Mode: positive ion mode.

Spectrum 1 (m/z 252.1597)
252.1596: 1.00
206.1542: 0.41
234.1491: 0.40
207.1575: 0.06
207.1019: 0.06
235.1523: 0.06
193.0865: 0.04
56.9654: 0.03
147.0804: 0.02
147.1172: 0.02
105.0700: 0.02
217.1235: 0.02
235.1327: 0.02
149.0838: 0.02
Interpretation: Likely formula C14H21NO3 ([M+H]+, ion C14H22NO3+). Eluted at 152 s.
Peak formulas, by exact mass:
  252.1596 C14H22NO3+ precursor
  235.1327 C14H19O3+
  234.1491 C14H20NO2+
  217.1235 C14H17O2+
  207.1019 C12H15O3+
  206.1542 C13H20NO+
  193.0865 C11H13O3+
  147.1172 C11H15+
  147.0804 C10H11O+
  105.0700 C8H9+
Ranked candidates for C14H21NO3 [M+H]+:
  CC(C)CC(NCCc1ccc(O)cc1)C(=O)O: 10%
  8-(5-hydroxy-6-methyl-2-pyridinyl)octanoic acid, Cc1nc(CCCCCCCC(=O)O)ccc1O: 6%
  2-[(2-hydroxy-2-phenylethyl)amino]-4-methylpentanoic acid, CC(C)CC(NCC(O)c1ccccc1)C(=O)O: 5%
  other: 79%

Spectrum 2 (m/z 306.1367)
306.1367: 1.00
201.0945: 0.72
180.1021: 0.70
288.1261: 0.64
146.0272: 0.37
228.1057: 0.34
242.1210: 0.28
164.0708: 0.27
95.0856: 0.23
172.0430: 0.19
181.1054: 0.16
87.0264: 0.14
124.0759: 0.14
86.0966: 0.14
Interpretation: Likely formula C13H23NO5S ([M+H]+, ion C13H24NO5S+). Eluted at 158 s.
Peak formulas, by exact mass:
  306.1367 C13H24NO5S+ precursor
  288.1261 C13H22NO4S+
  242.1210 C12H20NO2S+
  228.1057 C11H18NO2S+
  201.0945 C10H17O2S+
  180.1021 C10H14NO2+
  172.0430 C7H10NO2S+
  164.0708 C9H10NO2+
  146.0272 C5H8NO2S+
  124.0759 C7H10NO+
  95.0856 C7H11+
  87.0264 C4H7S+
  86.0966 C5H12N+

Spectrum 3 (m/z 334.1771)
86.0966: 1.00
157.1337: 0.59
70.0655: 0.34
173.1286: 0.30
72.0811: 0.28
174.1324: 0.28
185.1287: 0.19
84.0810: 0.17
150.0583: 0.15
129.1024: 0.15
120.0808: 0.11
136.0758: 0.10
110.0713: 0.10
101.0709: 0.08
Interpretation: Likely formula C14H27N3O4S ([M+H]+, ion C14H28N3O4S+). Eluted at 107 s.
Peak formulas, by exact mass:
  185.1287 C9H17N2O2+
  173.1286 C8H17N2O2+
  157.1337 C8H17N2O+
  150.0583 C5H12NO2S+
  136.0758 C8H10NO+
  129.1024 C6H13N2O+
  120.0808 C8H10N+
  110.0713 C5H8N3+
  101.0709 C4H9N2O+
  86.0966 C5H12N+
  84.0810 C5H10N+
  72.0811 C4H10N+
  70.0655 C4H8N+
Ranked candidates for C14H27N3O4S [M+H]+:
  Ala-Ile-Met, CCC(C)C(NC(=O)C(C)N)C(=O)NC(CCSC)C(=O)O: 30%
  Ala-Leu-Met, CSCCC(NC(=O)C(CC(C)C)NC(=O)C(C)N)C(=O)O: 8%
  other: 62%

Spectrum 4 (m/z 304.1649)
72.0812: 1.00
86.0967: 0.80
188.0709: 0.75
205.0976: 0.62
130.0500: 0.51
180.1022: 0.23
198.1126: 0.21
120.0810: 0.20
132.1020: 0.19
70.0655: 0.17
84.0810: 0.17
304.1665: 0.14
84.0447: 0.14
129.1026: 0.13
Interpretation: Tentative: Val-trp (C16H21N3O3, [M+H]+), CC(C)C(N)C(=O)NC(Cc1c[nH]c2ccccc12)C(=O)O, or a close isomer. Belongs to Organic acids and derivatives / Carboxylic acids and derivatives. Eluted at 119 s.
Peak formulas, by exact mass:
  304.1665 C16H22N3O3+ precursor
  205.0976 C11H13N2O2+
  188.0709 C11H10NO2+
  180.1022 C10H14NO2+
  129.1026 C6H13N2O+
  120.0810 C8H10N+
  86.0967 C5H12N+
  84.0810 C5H10N+
  84.0447 C4H6NO+
  72.0812 C4H10N+
  70.0655 C4H8N+

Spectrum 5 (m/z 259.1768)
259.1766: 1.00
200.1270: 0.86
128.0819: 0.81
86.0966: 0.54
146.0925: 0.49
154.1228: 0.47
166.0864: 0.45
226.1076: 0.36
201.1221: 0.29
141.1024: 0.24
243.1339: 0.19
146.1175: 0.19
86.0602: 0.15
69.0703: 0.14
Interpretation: Likely formula C11H22N4O3 ([M+H]+, ion C11H23N4O3+). Class: Carboxylic acids and derivatives. Eluted at 100 s.
Peak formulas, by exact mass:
  259.1766 C11H23N4O3+ precursor
  166.0864 C9H12NO2+
  154.1228 C9H16NO+
  146.1175 C7H16NO2+
  146.0925 C5H12N3O2+
  141.1024 C7H13N2O+
  128.0819 C5H10N3O+
  86.0966 C5H12N+
  86.0602 C4H8NO+
  69.0703 C5H9+

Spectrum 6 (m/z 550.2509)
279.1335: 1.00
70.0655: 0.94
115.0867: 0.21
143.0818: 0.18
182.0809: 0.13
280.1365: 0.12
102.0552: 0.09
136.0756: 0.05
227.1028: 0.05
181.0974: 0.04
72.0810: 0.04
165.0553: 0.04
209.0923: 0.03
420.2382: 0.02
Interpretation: Ion formula C25H36N5O9+; adduct and structure open. Eluted at 93 s.
Peak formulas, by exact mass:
  279.1335 C14H19N2O4+
  227.1028 C10H15N2O4+
  182.0809 C9H12NO3+
  181.0974 C9H13N2O2+
  143.0818 C6H11N2O2+
  136.0756 C8H10NO+
  115.0867 C5H11N2O+
  102.0552 C4H8NO2+
  70.0655 C4H8N+

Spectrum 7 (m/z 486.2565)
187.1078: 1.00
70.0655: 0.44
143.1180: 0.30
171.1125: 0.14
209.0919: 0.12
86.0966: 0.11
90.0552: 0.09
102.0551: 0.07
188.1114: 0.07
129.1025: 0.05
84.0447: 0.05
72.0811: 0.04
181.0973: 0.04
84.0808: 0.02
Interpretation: Ion formula C21H36N5O8+; adduct and structure open. Eluted at 92 s.
Peak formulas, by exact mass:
  209.0919 C10H13N2O3+
  187.1078 C8H15N2O3+
  181.0973 C9H13N2O2+
  171.1125 C8H15N2O2+
  143.1180 C7H15N2O+
  129.1025 C6H13N2O+
  102.0551 C4H8NO2+
  90.0552 C3H8NO2+
  86.0966 C5H12N+
  84.0447 C4H6NO+
  72.0811 C4H10N+
  70.0655 C4H8N+

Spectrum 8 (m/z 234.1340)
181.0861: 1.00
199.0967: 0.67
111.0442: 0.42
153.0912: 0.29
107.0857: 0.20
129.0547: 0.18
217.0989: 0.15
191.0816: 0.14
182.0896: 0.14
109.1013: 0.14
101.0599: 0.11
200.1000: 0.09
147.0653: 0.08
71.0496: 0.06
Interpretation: Likely formula C10H16O5 ([M+NH4]+, ion C10H20NO5+). Eluted at 143 s.
Peak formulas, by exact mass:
  199.0967 C10H15O4+
  181.0861 C10H13O3+
  153.0912 C9H13O2+
  147.0653 C6H11O4+
  129.0547 C6H9O3+
  111.0442 C6H7O2+
  109.1013 C8H13+
  107.0857 C8H11+
  101.0599 C5H9O2+
  71.0496 C4H7O+

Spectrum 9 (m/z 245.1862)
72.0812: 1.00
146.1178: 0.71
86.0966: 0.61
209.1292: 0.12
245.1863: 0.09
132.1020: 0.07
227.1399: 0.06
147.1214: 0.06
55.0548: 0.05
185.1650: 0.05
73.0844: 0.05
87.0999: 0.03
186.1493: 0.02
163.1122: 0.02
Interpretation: Likely formula C12H24N2O3 ([M+H]+, ion C12H25N2O3+). Class: Carboxylic acids and derivatives. Eluted at 134 s.
Peak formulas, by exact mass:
  245.1863 C12H25N2O3+ precursor
  185.1650 C10H21N2O+
  146.1178 C7H16NO2+
  132.1020 C6H14NO2+
  86.0966 C5H12N+
  72.0812 C4H10N+
  55.0548 C4H7+

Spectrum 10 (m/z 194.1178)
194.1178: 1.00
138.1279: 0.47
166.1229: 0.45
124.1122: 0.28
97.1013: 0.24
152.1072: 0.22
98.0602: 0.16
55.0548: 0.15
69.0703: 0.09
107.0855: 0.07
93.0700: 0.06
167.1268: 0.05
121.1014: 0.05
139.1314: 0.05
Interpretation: Ion formula C11H16NO2+; adduct and structure open. Eluted at 152 s.
Peak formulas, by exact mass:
  194.1178 C11H16NO2+ precursor
  166.1229 C10H16NO+
  152.1072 C9H14NO+
  138.1279 C9H16N+
  124.1122 C8H14N+
  121.1014 C9H13+
  107.0855 C8H11+
  98.0602 C5H8NO+
  97.1013 C7H13+
  93.0700 C7H9+
  69.0703 C5H9+
  55.0548 C4H7+

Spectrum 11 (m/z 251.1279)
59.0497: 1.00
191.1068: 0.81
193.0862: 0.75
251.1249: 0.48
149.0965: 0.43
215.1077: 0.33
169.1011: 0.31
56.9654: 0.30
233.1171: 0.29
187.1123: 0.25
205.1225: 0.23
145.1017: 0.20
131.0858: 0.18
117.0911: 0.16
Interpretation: Formula only (level 4): ion C14H19O4+; adduct uncertain. Eluted at 146 s.
Peak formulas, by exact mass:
  233.1171 C14H17O3+
  215.1077 C14H15O2+
  205.1225 C13H17O2+
  193.0862 C11H13O3+
  191.1068 C12H15O2+
  187.1123 C13H15O+
  169.1011 C13H13+
  149.0965 C10H13O+
  145.1017 C11H13+
  131.0858 C10H11+
  117.0911 C6H13O2+
  59.0497 C3H7O+

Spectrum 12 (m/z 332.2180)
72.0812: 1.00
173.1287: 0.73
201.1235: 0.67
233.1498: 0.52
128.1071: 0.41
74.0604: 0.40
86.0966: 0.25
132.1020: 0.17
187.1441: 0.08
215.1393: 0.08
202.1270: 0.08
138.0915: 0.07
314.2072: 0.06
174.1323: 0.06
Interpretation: Likely formula C15H29N3O5 ([M+H]+, ion C15H30N3O5+). Class: Polypeptides. Eluted at 119 s.
Peak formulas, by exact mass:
  314.2072 C15H28N3O4+
  233.1498 C10H21N2O4+
  215.1393 C10H19N2O3+
  201.1235 C9H17N2O3+
  187.1441 C9H19N2O2+
  173.1287 C8H17N2O2+
  138.0915 C8H12NO+
  132.1020 C6H14NO2+
  128.1071 C7H14NO+
  86.0966 C5H12N+
  74.0604 C3H8NO+
  72.0812 C4H10N+
Ranked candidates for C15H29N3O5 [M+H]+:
  Val-Thr-Leu, CC(C)CC(NC(=O)C(NC(=O)C(N)C(C)C)C(C)O)C(=O)O: 13%
  Val-Thr-Ile, CCC(C)C(NC(=O)C(NC(=O)C(N)C(C)C)C(C)O)C(=O)O: 5%
  other: 82%

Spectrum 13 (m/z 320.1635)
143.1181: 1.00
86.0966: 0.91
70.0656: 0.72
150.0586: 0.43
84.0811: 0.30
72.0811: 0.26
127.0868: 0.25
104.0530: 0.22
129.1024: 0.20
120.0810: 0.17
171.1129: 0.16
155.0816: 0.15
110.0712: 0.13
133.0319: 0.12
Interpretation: Likely formula C13H25N3O4S ([M+H]+, ion C13H26N3O4S+). Class: Carboxylic acids and derivatives. Eluted at 114 s.
Peak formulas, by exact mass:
  171.1129 C8H15N2O2+
  155.0816 C7H11N2O2+
  150.0586 C5H12NO2S+
  143.1181 C7H15N2O+
  133.0319 C5H9O2S+
  129.1024 C6H13N2O+
  127.0868 C6H11N2O+
  120.0810 C8H10N+
  110.0712 C5H8N3+
  104.0530 C4H10NS+
  86.0966 C5H12N+
  84.0811 C5H10N+
  72.0811 C4H10N+
  70.0656 C4H8N+
Ranked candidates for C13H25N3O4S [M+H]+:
  Gly-Leu-Met, CSCCC(NC(=O)C(CC(C)C)NC(=O)CN)C(=O)O: 21%
  Gly-Ile-Met, CCC(C)C(NC(=O)CN)C(=O)NC(CCSC)C(=O)O: 4%
  other: 75%

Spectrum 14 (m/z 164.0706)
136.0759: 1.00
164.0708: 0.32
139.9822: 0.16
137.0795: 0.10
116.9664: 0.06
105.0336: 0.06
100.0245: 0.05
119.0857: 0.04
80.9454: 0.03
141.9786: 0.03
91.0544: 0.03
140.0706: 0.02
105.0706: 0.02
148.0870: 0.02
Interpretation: Ion formula C9H10NO2+; adduct and structure open. Eluted at 156 s.
Peak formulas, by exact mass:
  164.0708 C9H10NO2+ precursor
  136.0759 C8H10NO+
  105.0336 C7H5O+
Ranked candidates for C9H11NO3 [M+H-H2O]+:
  Tyrosine, NC(Cc1ccc(O)cc1)C(=O)O: 15%
  other: 85%

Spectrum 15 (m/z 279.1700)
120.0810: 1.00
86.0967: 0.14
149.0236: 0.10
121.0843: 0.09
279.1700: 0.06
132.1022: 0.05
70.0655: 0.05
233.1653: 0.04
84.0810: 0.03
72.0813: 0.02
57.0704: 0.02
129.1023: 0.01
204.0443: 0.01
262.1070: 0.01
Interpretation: Putatively H-Phe-Leu-OH (C15H22N2O3, [M+H]+): CC(C)CC(NC(=O)C(N)Cc1ccccc1)C(=O)O Alternative with the same formula: Phenylalanylisoleucine (CCC(C)C(NC(=O)C(N)Cc1ccccc1)C(=O)O). Compound class: Carboxylic acids and derivatives. Eluted at 123 s.
Peak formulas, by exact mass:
  279.1700 C15H23N2O3+ precursor
  233.1653 C14H21N2O+
  132.1022 C6H14NO2+
  129.1023 C6H13N2O+
  120.0810 C8H10N+
  86.0967 C5H12N+
  84.0810 C5H10N+
  72.0813 C4H10N+
  70.0655 C4H8N+

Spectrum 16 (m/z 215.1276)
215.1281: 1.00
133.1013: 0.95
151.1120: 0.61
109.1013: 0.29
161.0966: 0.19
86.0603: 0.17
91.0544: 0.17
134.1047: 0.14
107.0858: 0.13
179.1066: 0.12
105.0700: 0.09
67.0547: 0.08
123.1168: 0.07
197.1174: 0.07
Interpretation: Likely formula C11H18O4 ([M+H]+, ion C11H19O4+). Eluted at 147 s.
Peak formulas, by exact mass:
  215.1281 C11H19O4+ precursor
  197.1174 C11H17O3+
  179.1066 C11H15O2+
  161.0966 C11H13O+
  151.1120 C10H15O+
  133.1013 C10H13+
  123.1168 C9H15+
  109.1013 C8H13+
  107.0858 C8H11+
  105.0700 C8H9+
  91.0544 C7H7+
  67.0547 C5H7+

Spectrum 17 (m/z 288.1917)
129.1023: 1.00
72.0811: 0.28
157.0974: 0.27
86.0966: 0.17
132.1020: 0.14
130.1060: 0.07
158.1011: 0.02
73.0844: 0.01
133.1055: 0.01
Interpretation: Likely formula C13H25N3O4 ([M+H]+, ion C13H26N3O4+). Class: Carboxylic acids and derivatives. Eluted at 111 s.
Peak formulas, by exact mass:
  157.0974 C7H13N2O2+
  132.1020 C6H14NO2+
  129.1023 C6H13N2O+
  86.0966 C5H12N+
  72.0811 C4H10N+
Ranked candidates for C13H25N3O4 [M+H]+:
  Gly-Val-Leu, CC(C)CC(NC(=O)C(NC(=O)CN)C(C)C)C(=O)O: 32%
  Gly-Val-Ile, CCC(C)C(NC(=O)C(NC(=O)CN)C(C)C)C(=O)O: 7%
  other: 61%

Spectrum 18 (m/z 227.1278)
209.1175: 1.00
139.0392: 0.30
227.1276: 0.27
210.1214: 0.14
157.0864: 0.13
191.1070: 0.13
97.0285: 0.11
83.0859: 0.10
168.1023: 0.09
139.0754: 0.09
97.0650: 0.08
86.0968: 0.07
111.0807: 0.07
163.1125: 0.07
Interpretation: Likely formula C12H18O4 ([M+H]+, ion C12H19O4+). Eluted at 157 s.
Peak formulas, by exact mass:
  227.1276 C12H19O4+ precursor
  209.1175 C12H17O3+
  191.1070 C12H15O2+
  163.1125 C11H15O+
  157.0864 C8H13O3+
  139.0754 C8H11O2+
  139.0392 C7H7O3+
  111.0807 C7H11O+
  97.0650 C6H9O+
  97.0285 C5H5O2+
  83.0859 C6H11+
Ranked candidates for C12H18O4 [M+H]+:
  3-(1-hydroxybutylidene)-6-propyloxane-2,4-dione, CCCC(O)=C1C(=O)CC(CCC)OC1=O: 6%
  Pesthetoxin, CCCCCCC1OC(=O)C(C(C)=O)=C1O: 4%
  other: 90%

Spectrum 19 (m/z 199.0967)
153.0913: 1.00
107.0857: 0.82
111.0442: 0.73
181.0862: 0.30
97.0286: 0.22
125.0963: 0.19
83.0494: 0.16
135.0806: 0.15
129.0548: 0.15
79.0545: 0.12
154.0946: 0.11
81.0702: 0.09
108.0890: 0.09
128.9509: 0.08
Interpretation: Ion formula C10H15O4+; adduct and structure open. Eluted at 141 s.
Peak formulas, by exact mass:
  181.0862 C10H13O3+
  153.0913 C9H13O2+
  135.0806 C9H11O+
  129.0548 C6H9O3+
  125.0963 C8H13O+
  111.0442 C6H7O2+
  107.0857 C8H11+
  97.0286 C5H5O2+
  83.0494 C5H7O+
  81.0702 C6H9+
  79.0545 C6H7+

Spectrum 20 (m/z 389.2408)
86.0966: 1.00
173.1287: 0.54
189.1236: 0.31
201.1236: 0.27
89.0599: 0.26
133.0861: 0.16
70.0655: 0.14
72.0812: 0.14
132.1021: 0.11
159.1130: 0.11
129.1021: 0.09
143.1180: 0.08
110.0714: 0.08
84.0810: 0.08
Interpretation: Likely formula C17H32N4O6 ([M+H]+, ion C17H33N4O6+). Eluted at 122 s.
Peak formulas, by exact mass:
  201.1236 C9H17N2O3+
  189.1236 C8H17N2O3+
  173.1287 C8H17N2O2+
  159.1130 C7H15N2O2+
  143.1180 C7H15N2O+
  133.0861 C6H13O3+
  132.1021 C6H14NO2+
  129.1021 C6H13N2O+
  110.0714 C5H8N3+
  89.0599 C4H9O2+
  86.0966 C5H12N+
  84.0810 C5H10N+
  72.0812 C4H10N+
  70.0655 C4H8N+

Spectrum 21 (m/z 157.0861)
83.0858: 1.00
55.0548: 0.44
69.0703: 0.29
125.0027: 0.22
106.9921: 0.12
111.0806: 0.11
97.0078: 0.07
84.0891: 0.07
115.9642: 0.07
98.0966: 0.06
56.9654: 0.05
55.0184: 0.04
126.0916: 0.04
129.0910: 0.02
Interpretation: Ion formula C8H13O3+; adduct and structure open. Eluted at 138 s.
Peak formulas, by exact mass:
  111.0806 C7H11O+
  83.0858 C6H11+
  69.0703 C5H9+
  55.0548 C4H7+

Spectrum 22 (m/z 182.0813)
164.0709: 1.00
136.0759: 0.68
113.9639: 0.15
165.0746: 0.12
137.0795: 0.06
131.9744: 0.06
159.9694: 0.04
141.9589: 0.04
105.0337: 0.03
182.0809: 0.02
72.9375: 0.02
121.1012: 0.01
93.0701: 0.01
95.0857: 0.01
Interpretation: Likely formula C9H11NO3 ([M+H]+, ion C9H12NO3+). Eluted at 155 s.
Peak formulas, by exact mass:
  182.0809 C9H12NO3+ precursor
  164.0709 C9H10NO2+
  136.0759 C8H10NO+

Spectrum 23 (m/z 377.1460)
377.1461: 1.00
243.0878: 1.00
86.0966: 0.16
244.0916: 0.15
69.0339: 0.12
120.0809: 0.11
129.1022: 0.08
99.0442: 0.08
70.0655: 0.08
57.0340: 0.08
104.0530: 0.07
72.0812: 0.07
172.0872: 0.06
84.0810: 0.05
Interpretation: [M+H]+ of C17H20N4O6. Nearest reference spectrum Riboflavin, Cc1cc2nc3c(O)nc(=O)nc-3n(CC(O)C(O)C(O)CO)c2cc1C; the fit is partial, so an isomer is as likely. Eluted at 123 s.
Peak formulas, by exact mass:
  377.1461 C17H21N4O6+ precursor
  172.0872 C10H10N3+
  99.0442 C5H7O2+
  69.0339 C4H5O+
  57.0340 C3H5O+

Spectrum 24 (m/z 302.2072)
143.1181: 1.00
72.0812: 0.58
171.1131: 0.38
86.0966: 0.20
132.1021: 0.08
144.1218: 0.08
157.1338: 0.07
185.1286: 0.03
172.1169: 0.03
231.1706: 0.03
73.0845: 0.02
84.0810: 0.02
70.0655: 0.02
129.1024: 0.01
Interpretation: Level 3: related to the [M+H]+ ion of H-Leu-Ile-OH, CCC(C)C(NC(=O)C(N)CC(C)C)C(=O)O, with +C2H3NO (+57.0215 Da). Formula C14H27N3O4, [M+H]+. Treat the relationship as a lead only. Eluted at 111 s.
Peak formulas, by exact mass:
  143.1181 C7H15N2O+
  132.1021 C6H14NO2+
  129.1024 C6H13N2O+
  86.0966 C5H12N+
  84.0810 C5H10N+
  72.0812 C4H10N+
  70.0655 C4H8N+

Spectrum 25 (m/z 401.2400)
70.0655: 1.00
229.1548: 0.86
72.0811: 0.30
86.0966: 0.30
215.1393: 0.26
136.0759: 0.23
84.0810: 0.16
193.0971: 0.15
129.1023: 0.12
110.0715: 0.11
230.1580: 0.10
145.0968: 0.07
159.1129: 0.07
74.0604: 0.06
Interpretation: Likely formula C18H32N4O6 ([M+H]+, ion C18H33N4O6+). Eluted at 102 s.
Peak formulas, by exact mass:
  229.1548 C11H21N2O3+
  215.1393 C10H19N2O3+
  193.0971 C10H13N2O2+
  159.1129 C7H15N2O2+
  145.0968 C6H13N2O2+
  136.0759 C8H10NO+
  129.1023 C6H13N2O+
  110.0715 C5H8N3+
  86.0966 C5H12N+
  84.0810 C5H10N+
  74.0604 C3H8NO+
  72.0811 C4H10N+
  70.0655 C4H8N+

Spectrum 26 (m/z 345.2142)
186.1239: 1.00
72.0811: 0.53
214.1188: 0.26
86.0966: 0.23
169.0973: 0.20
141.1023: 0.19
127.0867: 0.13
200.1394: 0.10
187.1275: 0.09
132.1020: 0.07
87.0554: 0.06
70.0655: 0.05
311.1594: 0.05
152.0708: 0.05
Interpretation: Likely formula C15H28N4O5 ([M+H]+, ion C15H29N4O5+). Eluted at 108 s.
Peak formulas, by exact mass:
  214.1188 C9H16N3O3+
  200.1394 C9H18N3O2+
  186.1239 C8H16N3O2+
  169.0973 C8H13N2O2+
  152.0708 C8H10NO2+
  141.1023 C7H13N2O+
  132.1020 C6H14NO2+
  127.0867 C6H11N2O+
  87.0554 C3H7N2O+
  86.0966 C5H12N+
  72.0811 C4H10N+
  70.0655 C4H8N+
Ranked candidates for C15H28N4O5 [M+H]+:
  Asn-Val-Ile, CCC(C)C(NC(=O)C(NC(=O)C(N)CC(N)=O)C(C)C)C(=O)O: 11%
  Asn-Val-Leu, CC(C)CC(NC(=O)C(NC(=O)C(N)CC(N)=O)C(C)C)C(=O)O: 5%
  other: 84%

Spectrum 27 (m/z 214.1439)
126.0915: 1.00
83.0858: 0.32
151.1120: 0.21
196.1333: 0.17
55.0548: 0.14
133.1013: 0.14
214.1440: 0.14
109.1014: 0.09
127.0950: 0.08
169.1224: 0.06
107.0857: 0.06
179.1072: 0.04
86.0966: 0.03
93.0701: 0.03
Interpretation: Ion formula C11H20NO3+; adduct and structure open. Eluted at 140 s.
Peak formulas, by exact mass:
  214.1440 C11H20NO3+ precursor
  196.1333 C11H18NO2+
  169.1224 C10H17O2+
  151.1120 C10H15O+
  133.1013 C10H13+
  126.0915 C7H12NO+
  109.1014 C8H13+
  107.0857 C8H11+
  83.0858 C6H11+
  55.0548 C4H7+

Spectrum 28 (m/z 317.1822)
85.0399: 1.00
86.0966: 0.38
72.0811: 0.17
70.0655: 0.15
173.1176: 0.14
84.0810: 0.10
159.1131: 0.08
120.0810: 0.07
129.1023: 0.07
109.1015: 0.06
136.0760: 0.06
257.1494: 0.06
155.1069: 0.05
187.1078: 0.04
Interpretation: Tentative composition C13H25N4O5+. Eluted at 114 s.
Peak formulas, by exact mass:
  257.1494 C12H21N2O4+
  187.1078 C8H15N2O3+
  173.1176 C9H17O3+
  159.1131 C7H15N2O2+
  155.1069 C9H15O2+
  136.0760 C8H10NO+
  129.1023 C6H13N2O+
  120.0810 C8H10N+
  109.1015 C8H13+
  86.0966 C5H12N+
  85.0399 C3H5N2O+
  84.0810 C5H10N+
  72.0811 C4H10N+
  70.0655 C4H8N+

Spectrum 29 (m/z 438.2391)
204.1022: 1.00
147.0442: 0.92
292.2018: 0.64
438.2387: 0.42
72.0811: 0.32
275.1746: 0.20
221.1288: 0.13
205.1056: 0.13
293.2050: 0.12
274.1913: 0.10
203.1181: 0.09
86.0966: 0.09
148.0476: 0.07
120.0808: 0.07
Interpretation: [M+H]+ of C25H31N3O4. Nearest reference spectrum Dicoumaroyl Spermidine, c1cc(O)ccc1C=CC(=O)NCCCCNCCCNC(=O)C=Cc1ccc(O)cc1; the fit is partial, so an isomer is as likely. Eluted at 149 s.
Peak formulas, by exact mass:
  438.2387 C25H32N3O4+ precursor
  292.2018 C16H26N3O2+
  275.1746 C16H23N2O2+
  274.1913 C16H24N3O+
  221.1288 C12H17N2O2+
  204.1022 C12H14NO2+
  203.1181 C12H15N2O+
  147.0442 C9H7O2+
  72.0811 C4H10N+

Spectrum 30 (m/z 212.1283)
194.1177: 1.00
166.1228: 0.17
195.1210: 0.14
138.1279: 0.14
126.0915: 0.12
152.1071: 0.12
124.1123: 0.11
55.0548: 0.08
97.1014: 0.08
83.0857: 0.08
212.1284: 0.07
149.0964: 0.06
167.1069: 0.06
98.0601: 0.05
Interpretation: Likely formula C11H17NO3 ([M+H]+, ion C11H18NO3+). Eluted at 153 s.
Peak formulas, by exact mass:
  212.1284 C11H18NO3+ precursor
  194.1177 C11H16NO2+
  167.1069 C10H15O2+
  166.1228 C10H16NO+
  152.1071 C9H14NO+
  149.0964 C10H13O+
  138.1279 C9H16N+
  126.0915 C7H12NO+
  124.1123 C8H14N+
  98.0601 C5H8NO+
  97.1014 C7H13+
  83.0857 C6H11+
  55.0548 C4H7+

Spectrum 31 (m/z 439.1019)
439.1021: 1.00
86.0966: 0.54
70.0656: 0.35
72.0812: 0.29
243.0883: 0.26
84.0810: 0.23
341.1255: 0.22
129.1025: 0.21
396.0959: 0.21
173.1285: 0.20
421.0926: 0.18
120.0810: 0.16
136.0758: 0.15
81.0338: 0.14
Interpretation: Likely formula C17H19N4O8P ([M+H]+, ion C17H20N4O8P+). Class: Pteridines and derivatives. Eluted at 111 s.
Peak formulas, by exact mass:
  439.1021 C17H20N4O8P+ precursor
  421.0926 C17H18N4O7P+
  396.0959 C16H19N3O7P+
  341.1255 C17H17N4O4+
  136.0758 C8H10NO+
  129.1025 C6H13N2O+
  120.0810 C8H10N+
  86.0966 C5H12N+
  84.0810 C5H10N+
  81.0338 C5H5O+
  72.0812 C4H10N+
  70.0656 C4H8N+
Ranked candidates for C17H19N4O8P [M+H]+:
  Cc1cc2nc3c(O)nc(=O)nc-3n(CC(O)C(O)C3COP(=O)(O)O3)c2cc1C: 14%
  Cc1cc2nc3c(=O)[nH]c(=O)nc-3n(CC(O)C3OP(=O)(O)OCC3O)c2cc1C (in silico): 3%
  other: 83%

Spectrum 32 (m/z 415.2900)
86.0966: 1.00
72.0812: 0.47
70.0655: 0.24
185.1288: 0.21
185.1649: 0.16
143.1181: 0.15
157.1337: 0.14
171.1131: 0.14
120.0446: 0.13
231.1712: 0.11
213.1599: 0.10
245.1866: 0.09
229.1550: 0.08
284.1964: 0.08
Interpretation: Likely formula C20H38N4O5 ([M+H]+, ion C20H39N4O5+). Class: Polypeptides. Eluted at 149 s.
Peak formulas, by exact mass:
  284.1964 C14H26N3O3+
  245.1866 C12H25N2O3+
  231.1712 C11H23N2O3+
  229.1550 C11H21N2O3+
  213.1599 C11H21N2O2+
  185.1649 C10H21N2O+
  185.1288 C9H17N2O2+
  171.1131 C8H15N2O2+
  157.1337 C8H17N2O+
  143.1181 C7H15N2O+
  120.0446 C7H6NO+
  86.0966 C5H12N+
  72.0812 C4H10N+
  70.0655 C4H8N+
Ranked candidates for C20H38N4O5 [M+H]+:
  CCC(C)C(NC(=O)C(NC(=O)C(NC(=O)C(C)N)C(C)CC)C(C)C)C(=O)O (in silico): 7%
  CCC(C)C(NC(=O)C(C)N)C(=O)NC(C(=O)NC(CC(C)C)C(=O)O)C(C)C (in silico): 3%
  other: 90%

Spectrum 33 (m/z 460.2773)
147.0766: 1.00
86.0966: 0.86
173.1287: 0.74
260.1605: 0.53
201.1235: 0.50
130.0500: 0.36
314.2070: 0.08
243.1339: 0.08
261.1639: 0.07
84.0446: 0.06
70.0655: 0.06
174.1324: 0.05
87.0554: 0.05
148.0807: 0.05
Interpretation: Likely formula C20H37N5O7 ([M+H]+, ion C20H38N5O7+). Eluted at 121 s.
Peak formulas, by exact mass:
  314.2070 C15H28N3O4+
  260.1605 C11H22N3O4+
  243.1339 C11H19N2O4+
  201.1235 C9H17N2O3+
  173.1287 C8H17N2O2+
  147.0766 C5H11N2O3+
  130.0500 C5H8NO3+
  87.0554 C3H7N2O+
  86.0966 C5H12N+
  84.0446 C4H6NO+
  70.0655 C4H8N+

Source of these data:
Sample origin: Rattus norvegicus
Instrument: Q Exactive
Material: feces
Data set: ONR RatStudy
Tags: Sleep Deprivation
MassIVE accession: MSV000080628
